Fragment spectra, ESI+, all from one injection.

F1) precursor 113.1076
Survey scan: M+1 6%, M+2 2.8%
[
{56.0499, 6} (C3H6N+)
{58.0655, 12} (C3H8N+)
{70.0654, 100} (C4H8N+)
{72.0811, 7} (C4H10N+)
{79.0544, 4}
{96.0810, 78} (C6H10N+)
{113.1076, 52} (C6H13N2+ (precursor))
]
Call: Ion formula C6H13N2+; adduct and structure open. RT = 589 s Energy setting: 30.

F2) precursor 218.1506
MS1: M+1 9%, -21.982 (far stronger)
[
{84.0810, 100} (C5H10N+)
{95.0495, 4} (C6H7O+)
{101.1074, 4}
{129.1025, 37} (C6H13N2O+)
{130.0869, 15} (C6H12NO2+)
{143.9998, 3}
{144.9973, 11}
{147.1134, 29} (C6H15N2O2+)
{161.0261, 3}
{162.0269, 5}
{200.1407, 4}
{201.1243, 21} (C9H17N2O3+)
{218.1507, 49} (C9H20N3O3+ (precursor))
]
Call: Ion formula C9H20N3O3+; adduct and structure open. RT = 587 s Energy setting: 30.

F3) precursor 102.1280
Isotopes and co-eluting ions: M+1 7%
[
{58.0655, 7} (C3H8N+)
{59.9305, 1}
{60.0811, 12} (C3H10N+)
{67.9246, 1}
{72.0808, 3} (C4H10N+)
{74.0602, 1}
{74.0966, 15} (C4H12N+)
{102.1280, 100} (C6H16N+ (precursor))
]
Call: Ion formula C6H16N+; adduct and structure open. RT = 590 s Energy setting: 30.

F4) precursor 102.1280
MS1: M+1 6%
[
{57.0701, 1} (C4H9+)
{58.0655, 6} (C3H8N+)
{60.0812, 11} (C3H10N+)
{72.0810, 2} (C4H10N+)
{74.0601, 1}
{74.0966, 14} (C4H12N+)
{102.1280, 100} (C6H16N+ (precursor))
]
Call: Ion formula C6H16N+; adduct and structure open. RT = 586 s Energy setting: 30.

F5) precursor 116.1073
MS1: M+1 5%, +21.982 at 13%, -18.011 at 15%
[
{70.0652, 5} (C4H8N+)
{72.0810, 100} (C4H10N+)
{74.0964, 12} (C4H12N+)
{98.0965, 14} (C6H12N+)
{116.1073, 9} (C6H14NO+ (precursor))
]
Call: Ion formula C6H14NO+; adduct and structure open. RT = 590 s Energy setting: 30.

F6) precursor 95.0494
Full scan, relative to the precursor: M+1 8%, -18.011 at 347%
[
{53.0390, 12} (C4H5+)
{67.0543, 5} (C5H7+)
{75.9651, 3}
{95.0495, 100} (C6H7O+ (precursor))
]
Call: Ion formula C6H7O+; adduct and structure open. RT = 585 s Energy setting: 30.
Chance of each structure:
- Phenol, Oc1ccccc1 as [M+H]+, p=14%
- bicyclo[2.2.0]hex-5-en-2-one, O=C1CC2C=CC12 as [M+H]+, p=7%
- hex-3-en-5-yn-2-one, C#CC=CC(C)=O as [M+H]+, p=6%
- 2-methylpyrylium, Cc1cccc[o+]1 as [M]+, p=4%
- other, p=69%

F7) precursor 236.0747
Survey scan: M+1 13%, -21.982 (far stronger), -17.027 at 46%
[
{114.0985, 6}
{141.0008, 33} (C6H5O2S+)
{200.9827, 9}
{219.0482, 100} (C12H11O2S+)
]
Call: Ion formula C12H14NO2S+; adduct and structure open. RT = 591 s Energy setting: 30.

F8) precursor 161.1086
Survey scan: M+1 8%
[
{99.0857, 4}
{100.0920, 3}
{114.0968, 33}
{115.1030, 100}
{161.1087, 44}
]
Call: Unknown. RT = 585 s Energy setting: 30.

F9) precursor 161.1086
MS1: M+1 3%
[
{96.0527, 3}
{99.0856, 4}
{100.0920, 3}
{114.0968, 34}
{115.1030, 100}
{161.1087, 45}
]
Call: No confident match or formula. RT = 588 s Energy setting: 30.

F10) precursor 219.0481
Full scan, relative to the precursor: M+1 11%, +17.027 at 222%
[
{53.0390, 18} (C4H5+)
{95.0494, 65} (C6H7O+)
{105.0449, 22}
{141.0009, 100} (C6H5O2S+)
{219.0481, 95} (C12H11O2S+ (precursor))
]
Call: Likely formula C12H10O2S ([M+H]+, ion C12H11O2S+). RT = 591 s Energy setting: 30.
Chance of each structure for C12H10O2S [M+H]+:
- Diphenylsulfone, O=S(=O)(c1ccccc1)c1ccccc1, p=47%
- other, p=53%

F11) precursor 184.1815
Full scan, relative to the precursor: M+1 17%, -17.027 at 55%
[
{72.0810, 66} (C4H10N+)
{86.0966, 7} (C5H12N+)
{96.0810, 8} (C6H10N+)
{113.1076, 100} (C6H13N2+)
{139.1235, 7} (C8H15N2+)
{184.1818, 8} (C10H22N3+ (precursor))
]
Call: Ion formula C10H22N3+; adduct and structure open. RT = 589 s Energy setting: 30.

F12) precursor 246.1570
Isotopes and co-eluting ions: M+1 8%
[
{60.0561, 10}
{70.0653, 24} (C4H8N+)
{74.0337, 1}
{112.0873, 6} (C5H10N3+)
{114.0664, 7} (C4H8N3O+)
{115.0868, 2} (C5H11N2O+)
{116.0708, 3} (C5H10NO2+)
{158.0921, 11} (C6H12N3O2+)
{175.1195, 24} (C6H15N4O2+)
{186.1253, 3}
{187.1084, 8} (C8H15N2O3+)
{201.0071, 2}
{201.0254, 2}
{206.9421, 1}
{211.1217, 1}
{229.1307, 12} (C9H17N4O3+)
{246.1570, 100} (C9H20N5O3+ (precursor))
]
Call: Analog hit: 2-(2-amino-5-carbamimidamidopentanamido)-3-methylpentanoic acid | CCC(C)C(NC(=O)C(N)CCCN=C(N)N)C(=O)O | [M+H]+ | delta -42.0470 | -C3H6. Ion C9H20N5O3+, neutral C9H19N5O3. The link is tentative. RT = 586 s Energy setting: 30.

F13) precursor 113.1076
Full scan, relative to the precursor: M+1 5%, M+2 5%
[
{56.0499, 6} (C3H6N+)
{58.0655, 13} (C3H8N+)
{70.0654, 100} (C4H8N+)
{72.0810, 5} (C4H10N+)
{79.0543, 6}
{81.0575, 4}
{96.0810, 83} (C6H10N+)
{113.1076, 50} (C6H13N2+ (precursor))
]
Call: Ion formula C6H13N2+; adduct and structure open. RT = 585 s Energy setting: 30.

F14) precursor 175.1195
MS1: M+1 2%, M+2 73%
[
{60.0560, 59}
{70.0654, 58} (C4H8N+)
{72.0809, 4} (C4H10N+)
{112.0871, 5} (C5H10N3+)
{116.0710, 51} (C5H10NO2+ from *CCCC(N)C(=O)O)
{130.0978, 17} (C5H12N3O+)
{157.1092, 5} (C6H13N4O+)
{158.0929, 19} (C6H12N3O2+)
{175.1195, 100} (C6H15N4O2+ (precursor))
]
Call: Arginine, C6H14N4O2, [M+H]+, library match (level 2). SMILES N=C(N)NCCCC(N)C(=O)O Co-elutes with F12, which gives this ion as a fragment: possibly formed in the source. RT = 585 s Energy setting: 30.

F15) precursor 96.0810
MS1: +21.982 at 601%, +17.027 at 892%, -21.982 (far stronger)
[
{68.0499, 3} (C4H6N+)
{79.0544, 11} (C6H7+)
{80.0495, 4} (C5H6N+)
{81.0574, 26}
{96.0810, 100} (C6H10N+ (precursor))
]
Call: Likely formula C6H9N ([M+H]+, ion C6H10N+). RT = 588 s Energy setting: 30.
Chance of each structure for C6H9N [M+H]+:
- 2,5-Dimethyl-1H-pyrrole, Cc1ccc(C)[nH]1, p=47%
- 2,4-dimethyl-1H-pyrrole, Cc1c[nH]c(C)c1, p=6%
- 2,3-dimethyl-1H-pyrrole, Cc1cc[nH]c1C, p=5%
- 3,4-dimethyl-1H-pyrrole, Cc1c[nH]cc1C, p=3%
- other, p=39%

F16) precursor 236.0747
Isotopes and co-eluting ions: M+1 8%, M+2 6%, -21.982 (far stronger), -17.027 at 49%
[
{95.0496, 5} (C6H7O+)
{117.9782, 4}
{141.0011, 24} (C6H5O2S+ from *S(=O)(=O)c1ccccc1)
{219.0480, 100} (C12H11O2S+)
]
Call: Best structure, with high confidence: Diphenylsulfone, O=S(=O)(c1ccccc1)c1ccccc1 (C12H10O2S, [M+NH4]+). RT = 584 s Energy setting: 30.
Chance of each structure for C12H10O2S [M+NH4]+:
- Diphenylsulfone, O=S(=O)(c1ccccc1)c1ccccc1, p=95%
- other, p=5%

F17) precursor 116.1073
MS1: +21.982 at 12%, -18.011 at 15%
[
{70.0653, 21} (C4H8N+)
{72.0810, 100} (C4H10N+)
{73.0844, 4}
{74.0967, 13} (C4H12N+)
{98.0968, 10} (C6H12N+)
{116.1074, 11} (C6H14NO+ (precursor))
]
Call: Ion formula C6H14NO+; adduct and structure open. RT = 587 s Energy setting: 30.

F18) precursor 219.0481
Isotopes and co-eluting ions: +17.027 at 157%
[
{53.0390, 22} (C4H5+)
{77.0389, 3}
{95.0494, 59} (C6H7O+)
{105.0448, 17}
{141.0009, 98} (C6H5O2S+)
{219.0482, 100} (C12H11O2S+ (precursor))
]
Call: Ion formula C12H11O2S+; adduct and structure open. Likely class: Benzene and substituted derivatives. RT = 588 s Energy setting: 30.

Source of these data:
Organism or sample type: Homo sapiens
MS platform: Thermo Q Exactive Plus Orbitrap
Material: jejunum lumen supernatant
Method: HILIC, positive mode
Time: time point 2
Sample: factor: Time point 2
Title: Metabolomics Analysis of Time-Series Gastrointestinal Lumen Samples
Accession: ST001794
